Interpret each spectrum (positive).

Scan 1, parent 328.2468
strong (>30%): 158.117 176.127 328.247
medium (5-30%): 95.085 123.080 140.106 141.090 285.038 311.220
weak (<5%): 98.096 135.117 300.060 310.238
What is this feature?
C18H33NO4, [M+H]+: CC(C)CC1NC(=O)CCCCCCCC(C)OC(=O)CC1O or an isomer (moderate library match). RT = 403 s.
Fragment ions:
  123.080 C8H11O+
  135.117 C10H15+
  140.106 C8H14NO+
  158.117 C8H16NO2+
  176.127 C8H18NO3+
  328.247 precursor

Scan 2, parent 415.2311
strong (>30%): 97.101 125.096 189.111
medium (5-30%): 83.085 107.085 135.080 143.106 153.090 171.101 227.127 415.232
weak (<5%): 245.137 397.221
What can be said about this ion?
Ion formula C21H35O8+; adduct and structure open. RT = 416 s.
Fragment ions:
  83.085 C6H11+
  97.101 C7H13+
  107.085 C8H11+
  125.096 C8H13O+
  135.080 C9H11O+
  143.106 C8H15O2+
  153.090 C9H13O2+
  171.101 C9H15O3+
  189.111 C9H17O4+
  227.127 C12H19O4+
  397.221 C21H33O7+ loss of H2O
  415.232 precursor

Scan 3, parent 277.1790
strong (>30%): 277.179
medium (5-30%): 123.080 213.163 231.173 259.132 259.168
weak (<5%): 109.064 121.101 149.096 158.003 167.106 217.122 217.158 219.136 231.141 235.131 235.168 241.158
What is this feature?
C17H25O3+; most likely C17H24O3 as [M+H]+. No structure assigned. RT = 419 s.
Structure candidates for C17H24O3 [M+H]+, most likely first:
  13-Keto-8(14)-Podocarpen-18-oic acid, CC1(C(=O)O)CCCC2(C)C3CCC(=O)C=C3CCC12, p=43%
  none of these, p=57%
Fragment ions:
  109.064 C7H9O+
  121.101 C9H13+
  123.080 C8H11O+
  149.096 C10H13O+
  167.106 C10H15O2+
  213.163 C16H21+ loss of CH2O2 + H2O
  217.122 C14H17O2+ loss of C3H8O
  217.158 C15H21O+ loss of C2H4O2
  231.173 C16H23O+ loss of CH2O2
  235.131 C14H19O3+ loss of C3H6
  235.168 C15H23O2+ loss of C2H2O
  241.158 C17H21O+ loss of 2 H2O
  259.168 C17H23O2+ loss of H2O
  277.179 precursor

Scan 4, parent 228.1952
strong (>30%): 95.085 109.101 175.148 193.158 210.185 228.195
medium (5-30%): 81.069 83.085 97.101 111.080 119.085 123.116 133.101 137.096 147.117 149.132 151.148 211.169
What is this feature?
Ion formula C13H26NO2+; adduct and structure open. Likely class: Fatty Acyls. RT = 429 s.
Fragment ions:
  81.069 C6H9+
  83.085 C6H11+
  95.085 C7H11+
  97.101 C7H13+
  109.101 C8H13+
  111.080 C7H11O+
  119.085 C9H11+
  123.116 C9H15+
  133.101 C10H13+ loss of C3H13NO2
  147.117 C11H15+ loss of C2H11NO2
  149.132 C11H17+ loss of C2H9NO2
  151.148 C11H19+ loss of C2H7NO2
  175.148 C13H19+ loss of 2 H2O + NH3
  193.158 C13H21O+ loss of H2O + NH3
  210.185 C13H24NO+ loss of H2O
  211.169 C13H23O2+ loss of NH3
  228.195 precursor

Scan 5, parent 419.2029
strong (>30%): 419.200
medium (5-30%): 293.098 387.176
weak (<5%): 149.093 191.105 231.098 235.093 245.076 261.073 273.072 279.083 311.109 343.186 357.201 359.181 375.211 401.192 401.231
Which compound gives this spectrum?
C21H32NaO7+; most likely C21H32O7 as [M+Na]+. No structure assigned. RT = 450 s.
Fragment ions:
  149.093 C8H14NaO+
  231.098 C12H16NaO3+
  235.093 C11H16NaO4+
  261.073 C12H14NaO5+
  273.072 C13H14NaO5+
  279.083 C12H16NaO6+
  293.098 C13H18NaO6+
  311.109 C13H20NaO7+
  343.186 C19H28NaO4+ loss of C2H4O3
  357.201 C20H30NaO4+ loss of CH2O3
  359.181 C19H28NaO5+ loss of C2H4O2
  387.176 C20H28NaO6+ loss of CH4O
  401.192 C21H30NaO6+ loss of H2O
  419.200 precursor

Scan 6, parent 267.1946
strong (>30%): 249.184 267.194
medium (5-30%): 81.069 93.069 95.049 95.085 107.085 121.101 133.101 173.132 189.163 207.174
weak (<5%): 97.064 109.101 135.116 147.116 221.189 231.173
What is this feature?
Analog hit: 12,15-dihydroxy-7-methyl-8-oxabicyclo[11.3.0]hexadeca-2,10-dien-9-one | CC1CCCC=CC2CC(O)CC2C(O)C=CC(=O)O1 | [M+H-H2O]+ | delta +4.0313 | +H4. That gives C16H27O3+. The link is tentative. RT = 474 s.
Fragment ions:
  81.069 C6H9+
  93.069 C7H9+
  95.049 C6H7O+
  95.085 C7H11+
  107.085 C8H11+
  109.101 C8H13+
  121.101 C9H13+
  133.101 C10H13+
  135.116 C10H15+
  147.116 C11H15+
  173.132 C13H17+ loss of C3H10O3
  189.163 C14H21+ loss of C2H6O3
  207.174 C14H23O+ loss of C2H4O2
  221.189 C15H25O+ loss of CH2O2
  231.173 C16H23O+ loss of 2 H2O
  249.184 C16H25O2+ loss of H2O
  267.194 precursor

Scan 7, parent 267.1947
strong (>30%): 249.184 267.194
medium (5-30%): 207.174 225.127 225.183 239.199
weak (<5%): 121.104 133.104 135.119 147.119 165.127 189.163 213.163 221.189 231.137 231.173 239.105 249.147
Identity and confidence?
Ion formula C16H27O3+; adduct and structure open. RT = 476 s.
Fragment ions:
  165.127 C11H17O+
  189.163 C14H21+ loss of C2H6O3
  207.174 C14H23O+ loss of C2H4O2
  213.163 C16H21+ loss of 3 H2O
  221.189 C15H25O+ loss of CH2O2
  225.183 C14H25O2+ loss of C2H2O
  231.173 C16H23O+ loss of 2 H2O
  239.199 C15H27O2+ loss of CO
  249.184 C16H25O2+ loss of H2O
  267.194 precursor

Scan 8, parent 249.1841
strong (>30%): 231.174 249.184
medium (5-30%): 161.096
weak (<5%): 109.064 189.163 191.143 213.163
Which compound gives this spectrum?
Ion formula C16H25O2+; adduct and structure open. RT = 477 s.
Fragment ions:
  109.064 C7H9O+
  161.096 C11H13O+ loss of C5H12O
  189.163 C14H21+ loss of C2H4O2
  191.143 C13H19O+ loss of C3H6O
  231.174 C16H23O+ loss of H2O
  249.184 precursor

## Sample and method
Source given for the study: environmental samples
MS platform: LTQ Orbitrap Elite
This injection: latitude and longitude as deposited: 32.58 N, 117.13 W; material: aerosol; site: Imperial Beach; method: LC-MS/MS positive mode, LTQ Orbitrap Elite; setting: coastal air
Dataset: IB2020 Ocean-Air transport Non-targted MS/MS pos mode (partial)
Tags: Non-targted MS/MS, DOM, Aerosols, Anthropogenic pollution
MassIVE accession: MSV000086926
